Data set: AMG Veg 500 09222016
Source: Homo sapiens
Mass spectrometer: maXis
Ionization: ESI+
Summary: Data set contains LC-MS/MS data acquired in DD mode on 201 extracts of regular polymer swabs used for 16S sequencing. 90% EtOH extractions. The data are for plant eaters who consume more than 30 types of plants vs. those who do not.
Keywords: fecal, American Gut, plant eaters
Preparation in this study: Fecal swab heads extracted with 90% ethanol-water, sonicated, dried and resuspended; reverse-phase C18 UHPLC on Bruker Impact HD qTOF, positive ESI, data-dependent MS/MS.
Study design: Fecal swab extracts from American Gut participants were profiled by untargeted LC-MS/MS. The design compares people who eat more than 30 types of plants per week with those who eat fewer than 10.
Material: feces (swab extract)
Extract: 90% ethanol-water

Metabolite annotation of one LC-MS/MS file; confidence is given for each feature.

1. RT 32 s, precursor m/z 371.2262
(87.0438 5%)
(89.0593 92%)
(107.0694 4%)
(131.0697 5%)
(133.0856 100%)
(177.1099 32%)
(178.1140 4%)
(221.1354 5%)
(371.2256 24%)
Fragments: 133.0856 C6H13O3+, 131.0697 C6H11O3+, 89.0593 C4H9O2+, 87.0438 C4H7O2+. Best structure, with high confidence: Octaethylene glycol, OCCOCCOCCOCCOCCOCCOCCOCCO (C16H34O9, [M+H]+).
Possible structures for C16H34O9 [M+H]+ (probability): Octaethylene glycol, OCCOCCOCCOCCOCCOCCOCCOCCO: 0.91 | something else: 0.09

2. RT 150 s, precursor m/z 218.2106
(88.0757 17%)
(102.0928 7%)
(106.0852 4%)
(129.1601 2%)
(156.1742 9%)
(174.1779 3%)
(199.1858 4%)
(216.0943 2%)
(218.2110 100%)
Fragments: 156.1742 C10H22N+, 106.0852 C4H12NO2+, 88.0757 C4H10NO+. Composition C12H28NO2+; not identified further.
Possible structures (probability): Dodecanoic acid, CCCCCCCCCCCC(=O)O as [M+NH4]+: 0.30 | 2-[2-hydroxyethyl(octyl)amino]ethanol, CCCCCCCCN(CCO)CCO as [M+H]+: 0.27 | something else: 0.43

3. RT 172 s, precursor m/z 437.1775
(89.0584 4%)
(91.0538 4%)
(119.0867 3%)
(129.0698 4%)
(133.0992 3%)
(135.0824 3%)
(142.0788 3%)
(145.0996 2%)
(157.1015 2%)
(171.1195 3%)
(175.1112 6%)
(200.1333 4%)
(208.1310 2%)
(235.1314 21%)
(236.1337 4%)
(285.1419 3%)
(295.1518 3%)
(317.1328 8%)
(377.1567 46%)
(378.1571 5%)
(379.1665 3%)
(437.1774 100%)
Fragments: 175.1112 C12H15O+, 157.1015 C12H13+, 129.0698 C10H9+, 91.0538 C7H7+. Ion C20H30NaO9+, likely [M+Na]+ of C20H30O9; structure open.
Possible structures for C20H30O9 [M+Na]+ (probability): C=C(CCOC(C)=O)CC1CC(OC(C)=O)C(OC(C)=O)C(CCOC(C)=O)O1: 0.11 | CC(=O)OC(C)CC(CC(CC1CC2CC(CC(=O)O2)O1)OC(C)=O)OC(C)=O (in silico): 0.09 | CC(=O)OC(C)CC(CC(CC1CC(OC(C)=O)C=CO1)OC(C)=O)OC(C)=O (in silico): 0.05 | C=CC(CC(COC(C)=O)OC(C)=O)OC(C=C)CC(COC(C)=O)OC(C)=O: 0.04 | something else: 0.71

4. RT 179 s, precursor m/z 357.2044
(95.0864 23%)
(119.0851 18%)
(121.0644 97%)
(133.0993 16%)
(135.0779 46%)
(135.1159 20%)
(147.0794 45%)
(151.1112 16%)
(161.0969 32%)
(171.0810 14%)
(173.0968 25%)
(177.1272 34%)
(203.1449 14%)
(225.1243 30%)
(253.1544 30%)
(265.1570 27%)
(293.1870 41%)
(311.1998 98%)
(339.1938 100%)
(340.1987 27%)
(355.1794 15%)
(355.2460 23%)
Composition C22H29O4+; not identified further. Class: Steroids and steroid derivatives.

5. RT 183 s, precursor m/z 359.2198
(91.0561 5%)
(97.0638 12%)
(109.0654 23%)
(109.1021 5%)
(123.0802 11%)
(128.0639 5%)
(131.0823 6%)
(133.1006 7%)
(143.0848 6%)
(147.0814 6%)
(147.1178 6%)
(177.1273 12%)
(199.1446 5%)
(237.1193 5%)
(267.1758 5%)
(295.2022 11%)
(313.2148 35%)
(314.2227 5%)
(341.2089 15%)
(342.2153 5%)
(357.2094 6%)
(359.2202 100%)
Ion C22H31O4+, likely [M+H]+ of C22H30O4; structure open.

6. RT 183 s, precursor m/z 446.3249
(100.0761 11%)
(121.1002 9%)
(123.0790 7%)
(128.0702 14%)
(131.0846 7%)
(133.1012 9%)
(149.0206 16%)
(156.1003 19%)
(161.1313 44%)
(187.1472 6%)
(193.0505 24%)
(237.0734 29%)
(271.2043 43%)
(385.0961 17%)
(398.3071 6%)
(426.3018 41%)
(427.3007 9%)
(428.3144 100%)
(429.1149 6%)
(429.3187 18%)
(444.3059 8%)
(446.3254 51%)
Composition C27H44NO4+; not identified further.

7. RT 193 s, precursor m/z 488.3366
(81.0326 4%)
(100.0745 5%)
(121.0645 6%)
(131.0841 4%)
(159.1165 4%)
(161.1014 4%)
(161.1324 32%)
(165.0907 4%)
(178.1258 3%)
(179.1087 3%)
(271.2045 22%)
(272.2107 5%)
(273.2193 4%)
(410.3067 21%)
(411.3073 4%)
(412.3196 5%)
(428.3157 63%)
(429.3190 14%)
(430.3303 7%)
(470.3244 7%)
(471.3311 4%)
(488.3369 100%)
Composition C29H46NO5+; not identified further.

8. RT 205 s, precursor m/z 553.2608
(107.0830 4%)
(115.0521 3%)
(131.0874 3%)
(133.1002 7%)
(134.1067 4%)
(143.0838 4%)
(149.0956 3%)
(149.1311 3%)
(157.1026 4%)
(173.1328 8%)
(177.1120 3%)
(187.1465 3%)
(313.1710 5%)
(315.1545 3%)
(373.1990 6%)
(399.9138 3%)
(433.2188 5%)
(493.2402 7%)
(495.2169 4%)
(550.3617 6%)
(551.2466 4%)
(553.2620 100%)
Fragment formulas: 495.2169 C23H36NaO10+, 373.1990 C20H30NaO5+, 173.1328 C13H17+, 133.1002 C10H13+. Composition C26H42NaO11+; not identified further.

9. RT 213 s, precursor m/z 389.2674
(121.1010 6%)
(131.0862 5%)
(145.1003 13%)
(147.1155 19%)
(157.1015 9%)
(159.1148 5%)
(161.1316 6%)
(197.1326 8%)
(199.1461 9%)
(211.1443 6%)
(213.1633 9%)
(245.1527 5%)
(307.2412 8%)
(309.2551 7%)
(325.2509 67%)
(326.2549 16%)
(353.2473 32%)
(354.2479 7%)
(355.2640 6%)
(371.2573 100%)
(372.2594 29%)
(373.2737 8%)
Fragment formulas: 371.2573 C24H35O3+, 353.2473 C24H33O2+, 325.2509 C23H33O+, 213.1633 C16H21+, 157.1015 C12H13+, 145.1003 C11H13+. Composition C24H37O4+; not identified further.

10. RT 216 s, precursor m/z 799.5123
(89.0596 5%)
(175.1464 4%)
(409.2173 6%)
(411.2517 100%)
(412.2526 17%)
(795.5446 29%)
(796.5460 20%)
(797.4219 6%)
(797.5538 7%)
Composition C48H72NaO8+; not identified further.

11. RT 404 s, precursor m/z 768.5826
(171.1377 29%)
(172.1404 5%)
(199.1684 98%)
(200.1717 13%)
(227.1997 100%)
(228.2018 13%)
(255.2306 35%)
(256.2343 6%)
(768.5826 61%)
Peaks explained: 255.2306 C16H31O2+, 227.1997 C14H27O2+, 199.1684 C12H23O2+, 171.1377 C10H19O2+. Ion C40H82NO12+, likely [M+NH4]+ of C40H78O12; structure open.
Possible structures for C40H78O12 [M+NH4]+ (probability): CCCCCCCCCCCC(=O)OCCOCCOCCOCCOCCOCCOCCOCCOCCOC(=O)CCCCCCCCC: 0.44 | CCCCCCCCCCCCCC(=O)OCCOCCOCCOCCOCCOCCOCCOCCOCCOC(=O)CCCCCCC (in silico): 0.08 | something else: 0.48

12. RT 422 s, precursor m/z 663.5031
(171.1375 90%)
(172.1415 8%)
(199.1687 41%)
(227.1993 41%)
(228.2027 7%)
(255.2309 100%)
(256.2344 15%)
Composition C36H71O10+; not identified further. This ion alone may not settle the call.

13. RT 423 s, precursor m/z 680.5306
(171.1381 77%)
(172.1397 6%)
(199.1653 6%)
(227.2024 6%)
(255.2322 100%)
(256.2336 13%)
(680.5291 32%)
Ion C36H74NO10+, likely [M+NH4]+ of C36H70O10; structure open.
Possible structures for C36H70O10 [M+NH4]+ (probability): CCCCCCCCCCCCCC(=O)OCCOCCOCCOCCOCCOCCOCCOC(=O)CCCCCCC (in silico): 0.20 | something else: 0.80

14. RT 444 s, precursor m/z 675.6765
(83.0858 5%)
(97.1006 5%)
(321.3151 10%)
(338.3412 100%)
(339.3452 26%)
Fragments: 338.3412 C22H44NO+, 321.3151 C22H41O+, 83.0858 C6H11+. Composition C44H87N2O2+; not identified further. Class: Fatty Acyls.

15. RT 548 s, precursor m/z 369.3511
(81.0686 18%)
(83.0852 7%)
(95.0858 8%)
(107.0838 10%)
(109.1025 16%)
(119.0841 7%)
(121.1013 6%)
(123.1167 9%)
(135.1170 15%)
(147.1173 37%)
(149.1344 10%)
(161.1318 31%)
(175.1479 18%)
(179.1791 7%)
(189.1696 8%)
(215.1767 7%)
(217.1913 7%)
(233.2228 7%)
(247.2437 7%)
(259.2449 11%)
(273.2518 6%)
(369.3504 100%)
Fragment formulas: 175.1479 C13H19+, 161.1318 C12H17+, 147.1173 C11H15+. Composition C27H45+; not identified further.
